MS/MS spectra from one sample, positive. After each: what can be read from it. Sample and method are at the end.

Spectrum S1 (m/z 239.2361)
strong (>30%): 57.0705 [C4H9+] 71.0861 [C5H11+] 81.0703 [C6H9+] 85.1016 [C6H13+] 95.0858 [C7H11+]
medium (5-30%): 55.0549 [C4H7+] 67.0548 [C5H7+] 69.0705 [C5H9+] 83.0859 [C6H11+] 97.1015 [C7H13+] 109.1013 [C8H13+] 221.0711
weak (<5%): 53.0030 58.0739 59.0496 72.0895 99.0279 105.0336 123.1167 [C9H15+] 163.0744 196.0890
Identity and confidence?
The ion is C16H31O+. Class: Fatty Acyls. RT = 2586 s

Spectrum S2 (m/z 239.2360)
strong (>30%): 57.0705 [C4H9+] 71.0861 [C5H11+] 85.1016 [C6H13+] 95.0858 [C7H11+]
medium (5-30%): 55.0549 [C4H7+] 67.0548 [C5H7+] 69.0704 [C5H9+] 81.0703 [C6H9+] 83.0859 [C6H11+] 97.1014 [C7H13+] 109.1012 [C8H13+] 221.0706
weak (<5%): 53.0029 59.0499 123.1168 153.0118 163.0742 202.2132
Best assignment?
The ion is C16H31O+. Class: Fatty Acyls. RT = 2587 s

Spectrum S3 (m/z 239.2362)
strong (>30%): 57.0705 [C4H9+] 71.0861 [C5H11+] 81.0703 [C6H9+] 85.1016 [C6H13+] 95.0858 [C7H11+]
medium (5-30%): 55.0549 [C4H7+] 67.0548 [C5H7+] 69.0704 [C5H9+] 83.0860 [C6H11+] 97.1015 [C7H13+] 109.1013 [C8H13+] 123.1173 [C9H15+]
weak (<5%): 53.0029 58.0740 59.0495 96.0891 99.0807 105.0334 118.0488 163.0751 221.0706
Best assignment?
The ion is C16H31O+. Class: Fatty Acyls. RT = 2588 s

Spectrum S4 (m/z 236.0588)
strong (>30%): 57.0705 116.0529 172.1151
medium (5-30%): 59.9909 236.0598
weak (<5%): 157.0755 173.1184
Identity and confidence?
Not annotated. RT = 2589 s

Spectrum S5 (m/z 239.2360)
strong (>30%): 57.0705 [C4H9+] 71.0861 [C5H11+] 81.0703 [C6H9+] 85.1015 [C6H13+] 95.0859 [C7H11+]
medium (5-30%): 55.0548 [C4H7+] 67.0548 [C5H7+] 69.0704 [C5H9+] 83.0860 [C6H11+] 97.1015 [C7H13+] 109.1013 [C8H13+] 221.0701
weak (<5%): 53.0028 58.0739 59.0497 72.0894 85.0650 96.0889 105.0337 118.0485 123.1166 [C9H15+] 163.0743
What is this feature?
The ion is C16H31O+. Class: Fatty Acyls. RT = 2589 s

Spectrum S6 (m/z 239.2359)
strong (>30%): 57.0705 [C4H9+] 71.0860 [C5H11+] 85.1016 [C6H13+] 95.0858 [C7H11+]
medium (5-30%): 55.0549 [C4H7+] 67.0548 [C5H7+] 69.0704 [C5H9+] 81.0702 [C6H9+] 83.0860 [C6H11+] 97.1012 [C7H13+] 109.1012 [C8H13+] 221.0710
weak (<5%): 58.0739 58.9616 72.0893 105.0332 123.1165 133.1254 163.0749
What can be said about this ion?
The ion is C16H31O+. Class: Fatty Acyls. RT = 2590 s

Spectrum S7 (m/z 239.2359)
strong (>30%): 57.0705 [C4H9+] 71.0861 [C5H11+] 81.0703 [C6H9+] 85.1016 [C6H13+] 95.0859 [C7H11+]
medium (5-30%): 55.0550 [C4H7+] 67.0548 [C5H7+] 69.0705 [C5H9+] 83.0860 [C6H11+] 97.1015 [C7H13+] 109.1012 [C8H13+] 123.1169 [C9H15+] 221.0703
weak (<5%): 53.0029 58.0738 59.0498 96.0893 105.0340 111.1170 163.0752 173.1174 222.0743
What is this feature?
The ion is C16H31O+. RT = 2591 s

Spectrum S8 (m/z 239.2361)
strong (>30%): 57.0706 [C4H9+] 71.0861 [C5H11+] 85.1016 [C6H13+] 95.0859 [C7H11+]
medium (5-30%): 55.0550 [C4H7+] 67.0548 [C5H7+] 69.0705 [C5H9+] 81.0703 [C6H9+] 83.0859 [C6H11+] 97.1014 [C7H13+] 109.1013 [C8H13+] 123.1164 [C9H15+] 221.0704
weak (<5%): 53.0028 58.0739 59.0496 85.0651 105.0334 116.0527 118.0483 163.0749 173.1180
What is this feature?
The ion is C16H31O+. Class: Fatty Acyls. RT = 2592 s

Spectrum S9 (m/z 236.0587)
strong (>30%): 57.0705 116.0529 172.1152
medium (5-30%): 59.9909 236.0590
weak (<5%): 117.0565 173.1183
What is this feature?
No confident match or formula. RT = 2593 s

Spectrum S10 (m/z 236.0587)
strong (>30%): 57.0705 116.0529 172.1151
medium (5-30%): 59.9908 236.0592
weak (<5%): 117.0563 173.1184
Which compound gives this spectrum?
No annotation. RT = 2595 s

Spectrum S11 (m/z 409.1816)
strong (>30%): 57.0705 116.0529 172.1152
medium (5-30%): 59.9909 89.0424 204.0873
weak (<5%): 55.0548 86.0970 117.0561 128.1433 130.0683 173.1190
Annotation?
No annotation. RT = 2609 s

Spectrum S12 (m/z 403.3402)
strong (>30%): 57.0705 [C4H9+] 71.0497 [C4H7O+] 71.0861 [C5H11+] 83.0495 [C5H7O+] 95.0858 [C7H11+] 101.0599 [C5H9O2+] 385.3304 [C23H45O4+]
medium (5-30%): 55.0548 [C4H7+] 81.0704 [C6H9+] 83.0858 [C6H11+] 85.1016 [C6H13+] 97.1015 [C7H13+] 109.1012 [C8H13+] 119.0702 [C5H11O3+] 123.1164 [C9H15+] 136.0503 137.0807 [C5H13O4+] 284.2947 386.3338
weak (<5%): 67.0547 [C5H7+] 111.1166 172.1155
What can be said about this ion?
Ion C23H47O5+, likely [M+H]+ of C23H46O5; structure open. RT = 2609 s.
Candidates for C23H46O5 [M+H]+, with the chance of each: [3-hydroxy-2,2-bis(hydroxymethyl)propyl] octadecanoate, CCCCCCCCCCCCCCCCCC(=O)OCC(CO)(CO)CO: 30%; CC(CCC(C(=O)OCC(CO)(CO)CO)C(C)CC(C)(C)C)CC(C)(C)C: 8%; not listed: 62%

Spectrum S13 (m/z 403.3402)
strong (>30%): 57.0706 [C4H9+] 71.0497 [C4H7O+] 71.0861 [C5H11+] 83.0496 [C5H7O+] 101.0600 [C5H9O2+] 385.3305 [C23H45O4+]
medium (5-30%): 55.0550 [C4H7+] 67.0547 [C5H7+] 69.0704 [C5H9+] 81.0704 [C6H9+] 83.0861 [C6H11+] 85.1016 [C6H13+] 95.0861 [C7H11+] 97.1016 [C7H13+] 109.1014 [C8H13+] 111.1169 [C8H15+] 119.0701 [C5H11O3+] 123.1170 [C9H15+] 136.0505 137.0805 [C5H13O4+] 284.2933 386.3340
Which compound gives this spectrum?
Ion C23H47O5+, likely [M+H]+ of C23H46O5; structure open. Class: Fatty Acyls. RT = 2613 s.
Candidates for C23H46O5 [M+H]+, with the chance of each: [3-hydroxy-2,2-bis(hydroxymethyl)propyl] octadecanoate, CCCCCCCCCCCCCCCCCC(=O)OCC(CO)(CO)CO: 30%; CC(CCC(C(=O)OCC(CO)(CO)CO)C(C)CC(C)(C)C)CC(C)(C)C: 8%; not listed: 62%

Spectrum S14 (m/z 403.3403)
strong (>30%): 57.0705 [C4H9+] 71.0497 [C4H7O+] 71.0861 [C5H11+] 83.0496 [C5H7O+] 101.0600 [C5H9O2+] 385.3306 [C23H45O4+]
medium (5-30%): 55.0548 [C4H7+] 67.0548 [C5H7+] 69.0704 [C5H9+] 81.0703 [C6H9+] 83.0860 [C6H11+] 85.1016 [C6H13+] 95.0859 [C7H11+] 97.1015 [C7H13+] 109.1012 [C8H13+] 111.1169 [C8H15+] 119.0703 [C5H11O3+] 123.1170 [C9H15+] 136.0505 137.0806 [C5H13O4+] 284.2938 386.3350
Annotation?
Ion C23H47O5+, likely [M+H]+ of C23H46O5; structure open. Class: Fatty Acyls. RT = 2614 s.
Candidates for C23H46O5 [M+H]+, with the chance of each: [3-hydroxy-2,2-bis(hydroxymethyl)propyl] octadecanoate, CCCCCCCCCCCCCCCCCC(=O)OCC(CO)(CO)CO: 30%; CC(CCC(C(=O)OCC(CO)(CO)CO)C(C)CC(C)(C)C)CC(C)(C)C: 8%; not listed: 62%

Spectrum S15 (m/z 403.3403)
strong (>30%): 57.0705 [C4H9+] 71.0497 [C4H7O+] 71.0860 [C5H11+] 83.0496 [C5H7O+] 101.0600 [C5H9O2+] 119.0703 [C5H11O3+] 385.3309 [C23H45O4+]
medium (5-30%): 55.0549 [C4H7+] 67.0547 [C5H7+] 69.0704 [C5H9+] 81.0704 [C6H9+] 83.0857 [C6H11+] 85.1015 [C6H13+] 95.0859 [C7H11+] 97.1015 [C7H13+] 109.1015 [C8H13+] 111.1167 [C8H15+] 123.1167 [C9H15+] 136.0503 137.0804 [C5H13O4+] 284.2936 386.3328
Best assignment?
Ion C23H47O5+, likely [M+H]+ of C23H46O5; structure open. Class: Fatty Acyls. RT = 2615 s.
Candidates for C23H46O5 [M+H]+, with the chance of each: [3-hydroxy-2,2-bis(hydroxymethyl)propyl] octadecanoate, CCCCCCCCCCCCCCCCCC(=O)OCC(CO)(CO)CO: 30%; CC(CCC(C(=O)OCC(CO)(CO)CO)C(C)CC(C)(C)C)CC(C)(C)C: 8%; not listed: 62%

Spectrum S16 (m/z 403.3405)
strong (>30%): 57.0705 [C4H9+] 71.0497 [C4H7O+] 71.0860 [C5H11+] 83.0495 [C5H7O+] 85.1016 [C6H13+] 95.0859 [C7H11+] 101.0599 [C5H9O2+] 119.0702 [C5H11O3+] 136.0504 284.2940 385.3304 [C23H45O4+]
medium (5-30%): 55.0548 [C4H7+] 67.0547 [C5H7+] 69.0705 [C5H9+] 81.0702 [C6H9+] 83.0859 [C6H11+] 97.1014 [C7H13+] 109.1012 [C8H13+] 120.0557 123.1172 [C9H15+] 137.0804 [C5H13O4+] 386.3330
Best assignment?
Ion C23H47O5+, likely [M+H]+ of C23H46O5; structure open. Class: Fatty Acyls. RT = 2615 s.
Candidates for C23H46O5 [M+H]+, with the chance of each: [3-hydroxy-2,2-bis(hydroxymethyl)propyl] octadecanoate, CCCCCCCCCCCCCCCCCC(=O)OCC(CO)(CO)CO: 30%; CC(CCC(C(=O)OCC(CO)(CO)CO)C(C)CC(C)(C)C)CC(C)(C)C: 8%; not listed: 62%

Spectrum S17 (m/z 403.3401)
strong (>30%): 57.0705 [C4H9+] 71.0497 [C4H7O+] 71.0861 [C5H11+] 83.0495 [C5H7O+] 85.1018 [C6H13+] 95.0858 [C7H11+] 101.0600 [C5H9O2+] 385.3306 [C23H45O4+]
medium (5-30%): 55.0549 [C4H7+] 69.0704 [C5H9+] 81.0703 [C6H9+] 83.0858 [C6H11+] 97.1015 [C7H13+] 109.1014 [C8H13+] 111.1167 [C8H15+] 119.0703 [C5H11O3+] 123.1166 [C9H15+] 136.0505 137.0806 [C5H13O4+] 284.2932 386.3343
weak (<5%): 267.2670 [C18H35O+]
What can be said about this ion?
Ion C23H47O5+, likely [M+H]+ of C23H46O5; structure open. RT = 2617 s.
Candidates for C23H46O5 [M+H]+, with the chance of each: [3-hydroxy-2,2-bis(hydroxymethyl)propyl] octadecanoate, CCCCCCCCCCCCCCCCCC(=O)OCC(CO)(CO)CO: 30%; CC(CCC(C(=O)OCC(CO)(CO)CO)C(C)CC(C)(C)C)CC(C)(C)C: 8%; not listed: 62%

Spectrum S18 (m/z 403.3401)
strong (>30%): 57.0706 [C4H9+] 71.0497 [C4H7O+] 71.0861 [C5H11+] 83.0495 [C5H7O+] 95.0860 [C7H11+] 101.0600 [C5H9O2+] 119.0703 [C5H11O3+] 385.3308 [C23H45O4+]
medium (5-30%): 55.0548 [C4H7+] 69.0703 [C5H9+] 81.0702 [C6H9+] 83.0858 [C6H11+] 85.1015 [C6H13+] 97.1016 [C7H13+] 109.1011 [C8H13+] 123.1165 [C9H15+] 136.0504 137.0805 [C5H13O4+] 386.3340
weak (<5%): 67.0549 [C5H7+] 111.1171 [C8H15+] 284.2928
Annotation?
Ion C23H47O5+, likely [M+H]+ of C23H46O5; structure open. Class: Fatty Acyls. RT = 2617 s.
Candidates for C23H46O5 [M+H]+, with the chance of each: [3-hydroxy-2,2-bis(hydroxymethyl)propyl] octadecanoate, CCCCCCCCCCCCCCCCCC(=O)OCC(CO)(CO)CO: 30%; CC(CCC(C(=O)OCC(CO)(CO)CO)C(C)CC(C)(C)C)CC(C)(C)C: 8%; not listed: 62%

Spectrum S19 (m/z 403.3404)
strong (>30%): 57.0706 [C4H9+] 71.0496 [C4H7O+] 71.0860 [C5H11+] 83.0496 [C5H7O+] 95.0857 [C7H11+] 101.0599 [C5H9O2+] 385.3302 [C23H45O4+]
medium (5-30%): 55.0547 [C4H7+] 67.0547 [C5H7+] 81.0701 [C6H9+] 83.0858 [C6H11+] 85.1015 [C6H13+] 97.1014 [C7H13+] 109.1009 [C8H13+] 111.1164 [C8H15+] 119.0703 [C5H11O3+] 123.1169 [C9H15+] 136.0506 137.0804 [C5H13O4+] 284.2939 385.2834 386.3338
Best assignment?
Ion C23H47O5+, likely [M+H]+ of C23H46O5; structure open. Class: Fatty Acyls. RT = 2619 s.
Candidates for C23H46O5 [M+H]+, with the chance of each: [3-hydroxy-2,2-bis(hydroxymethyl)propyl] octadecanoate, CCCCCCCCCCCCCCCCCC(=O)OCC(CO)(CO)CO: 30%; CC(CCC(C(=O)OCC(CO)(CO)CO)C(C)CC(C)(C)C)CC(C)(C)C: 8%; not listed: 62%

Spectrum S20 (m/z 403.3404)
strong (>30%): 57.0705 [C4H9+] 71.0497 [C4H7O+] 71.0861 [C5H11+] 83.0495 [C5H7O+] 85.1016 [C6H13+] 95.0860 [C7H11+] 101.0599 [C5H9O2+] 119.0704 [C5H11O3+] 136.0503 385.3304 [C23H45O4+]
medium (5-30%): 55.0548 [C4H7+] 67.0547 [C5H7+] 69.0703 [C5H9+] 81.0702 [C6H9+] 83.0858 [C6H11+] 97.1014 [C7H13+] 109.1014 [C8H13+] 123.1165 [C9H15+] 137.0805 [C5H13O4+] 284.2927 386.3326
weak (<5%): 111.1171 [C8H15+]
Which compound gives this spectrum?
Ion C23H47O5+, likely [M+H]+ of C23H46O5; structure open. Class: Fatty Acyls. RT = 2620 s.
Candidates for C23H46O5 [M+H]+, with the chance of each: [3-hydroxy-2,2-bis(hydroxymethyl)propyl] octadecanoate, CCCCCCCCCCCCCCCCCC(=O)OCC(CO)(CO)CO: 30%; CC(CCC(C(=O)OCC(CO)(CO)CO)C(C)CC(C)(C)C)CC(C)(C)C: 8%; not listed: 62%

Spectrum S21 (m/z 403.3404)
strong (>30%): 57.0706 [C4H9+] 71.0497 [C4H7O+] 71.0861 [C5H11+] 83.0496 [C5H7O+] 85.1017 [C6H13+] 95.0859 [C7H11+] 101.0600 [C5H9O2+] 119.0703 [C5H11O3+] 385.3305 [C23H45O4+]
medium (5-30%): 55.0549 [C4H7+] 67.0548 [C5H7+] 69.0704 [C5H9+] 81.0703 [C6H9+] 83.0859 [C6H11+] 97.1015 [C7H13+] 109.1013 [C8H13+] 123.1165 [C9H15+] 136.0503 137.0806 [C5H13O4+] 284.2938 386.3337
weak (<5%): 111.1168 [C8H15+]
Identity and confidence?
Ion C23H47O5+, likely [M+H]+ of C23H46O5; structure open. Class: Fatty Acyls. RT = 2621 s.
Candidates for C23H46O5 [M+H]+, with the chance of each: [3-hydroxy-2,2-bis(hydroxymethyl)propyl] octadecanoate, CCCCCCCCCCCCCCCCCC(=O)OCC(CO)(CO)CO: 30%; CC(CCC(C(=O)OCC(CO)(CO)CO)C(C)CC(C)(C)C)CC(C)(C)C: 8%; not listed: 62%

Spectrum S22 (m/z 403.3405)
strong (>30%): 57.0706 [C4H9+] 71.0497 [C4H7O+] 71.0861 [C5H11+] 83.0496 [C5H7O+] 85.1016 [C6H13+] 95.0859 [C7H11+] 101.0600 [C5H9O2+] 119.0703 [C5H11O3+] 136.0505 284.2949 385.3309 [C23H45O4+]
medium (5-30%): 55.0550 [C4H7+] 69.0704 [C5H9+] 81.0703 [C6H9+] 83.0860 [C6H11+] 97.1014 [C7H13+] 109.1012 [C8H13+] 111.1168 [C8H15+] 120.0555 123.1164 [C9H15+] 137.0806 [C5H13O4+] 386.3325
What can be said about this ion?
Ion C23H47O5+, likely [M+H]+ of C23H46O5; structure open. Class: Fatty Acyls. RT = 2622 s.
Candidates for C23H46O5 [M+H]+, with the chance of each: [3-hydroxy-2,2-bis(hydroxymethyl)propyl] octadecanoate, CCCCCCCCCCCCCCCCCC(=O)OCC(CO)(CO)CO: 30%; CC(CCC(C(=O)OCC(CO)(CO)CO)C(C)CC(C)(C)C)CC(C)(C)C: 8%; not listed: 62%

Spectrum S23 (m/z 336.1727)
strong (>30%): 84.0813 [C5H10N+] 86.0969 [C5H12N+] 170.0963 [C12H12N+] 174.0912 [C11H12NO+] 336.1735 [C17H26N3O2S+ precursor]
medium (5-30%): 69.0704 [C5H9+] 130.1590 [C8H20N+] 146.0959 [C10H12N+] 168.9805 172.0743 186.0911 [C12H12NO+] 202.0856 [C12H12NO2+] 228.9991 234.0216 234.0574 [C12H12NO2S+] 294.0911 319.1467 [C17H23N2O2S+]
weak (<5%): 57.0704 [C4H9+] 72.0448 [C3H6NO+] 109.1014 131.0488 [C9H7O+] 198.2243
What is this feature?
[M+H]+ of C17H25N3O2S: Dansylcadaverine, CN(C)c1cccc2c(S(=O)(=O)NCCCCCN)cccc12, or an isomer much like it. RT = 2625 s.
Candidates for C17H25N3O2S [M+H]+, with the chance of each: Dansylcadaverine, CN(C)c1cccc2c(S(=O)(=O)NCCCCCN)cccc12: 34%; not listed: 66%

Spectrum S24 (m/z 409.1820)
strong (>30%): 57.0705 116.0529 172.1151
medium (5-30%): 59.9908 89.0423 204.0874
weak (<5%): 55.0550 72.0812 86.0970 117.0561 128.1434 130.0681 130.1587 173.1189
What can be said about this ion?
Unassigned. RT = 2625 s

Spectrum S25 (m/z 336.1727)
strong (>30%): 84.0813 [C5H10N+] 86.0967 [C5H12N+] 174.0911 [C11H12NO+] 336.1758 [C17H26N3O2S+ precursor]
medium (5-30%): 95.0856 [C7H11+] 130.1584 [C8H20N+] 146.0954 [C10H12N+] 168.9812 170.0959 [C12H12N+] 186.0911 [C12H12NO+] 202.0855 [C12H12NO2+] 228.9999 234.0219 234.0577 [C12H12NO2S+] 294.0901 319.1465 [C17H23N2O2S+]
weak (<5%): 69.0706 [C5H9+] 85.1015 [C6H13+] 131.0493 [C9H7O+] 159.0679 171.1036 184.0744 [C12H10NO+]
What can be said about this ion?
[M+H]+ of C17H25N3O2S: Dansylcadaverine, CN(C)c1cccc2c(S(=O)(=O)NCCCCCN)cccc12, or an isomer much like it. RT = 2626 s.
Candidates for C17H25N3O2S [M+H]+, with the chance of each: Dansylcadaverine, CN(C)c1cccc2c(S(=O)(=O)NCCCCCN)cccc12: 34%; not listed: 66%

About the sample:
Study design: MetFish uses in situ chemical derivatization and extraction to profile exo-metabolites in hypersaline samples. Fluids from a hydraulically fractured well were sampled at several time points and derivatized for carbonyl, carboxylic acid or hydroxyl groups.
Method: carboxylic derivatization
Run type: blank
Dataset: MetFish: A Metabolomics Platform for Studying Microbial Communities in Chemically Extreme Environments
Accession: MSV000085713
